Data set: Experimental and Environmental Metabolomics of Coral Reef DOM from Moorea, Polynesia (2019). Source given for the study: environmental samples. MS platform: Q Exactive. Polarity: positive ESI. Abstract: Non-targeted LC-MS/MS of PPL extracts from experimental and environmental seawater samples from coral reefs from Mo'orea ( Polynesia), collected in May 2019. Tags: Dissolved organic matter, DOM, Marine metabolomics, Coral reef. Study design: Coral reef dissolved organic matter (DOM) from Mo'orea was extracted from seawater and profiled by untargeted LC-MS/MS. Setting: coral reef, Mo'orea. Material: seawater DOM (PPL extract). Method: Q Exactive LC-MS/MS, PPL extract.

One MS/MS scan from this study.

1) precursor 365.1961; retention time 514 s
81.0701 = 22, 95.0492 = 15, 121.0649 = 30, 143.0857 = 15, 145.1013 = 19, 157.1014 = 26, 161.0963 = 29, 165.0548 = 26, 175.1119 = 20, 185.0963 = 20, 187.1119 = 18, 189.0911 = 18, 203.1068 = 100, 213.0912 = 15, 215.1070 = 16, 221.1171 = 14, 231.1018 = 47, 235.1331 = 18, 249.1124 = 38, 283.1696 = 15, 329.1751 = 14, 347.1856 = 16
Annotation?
C20H29O6+; most likely C20H28O6 as [M+H]+. No structure assigned.
Peaks:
  347.1856: C20H27O5+ (H2O lost)
  329.1751: C20H25O4+ (2 H2O lost)
  283.1696: C19H23O2+ (CH6O4 lost)
  249.1124: C14H17O4+
  235.1331: C14H19O3+
  231.1018: C14H15O3+
  221.1171: C13H17O3+
  215.1070: C14H15O2+
  203.1068: C13H15O2+
  189.0911: C12H13O2+
  187.1119: C13H15O+
  185.0963: C13H13O+
  175.1119: C12H15O+
  165.0548: C9H9O3+
  161.0963: C11H13O+
  157.1014: C12H13+
  145.1013: C11H13+
  143.0857: C11H11+
  121.0649: C8H9O+
  95.0492: C6H7O+
  81.0701: C6H9+
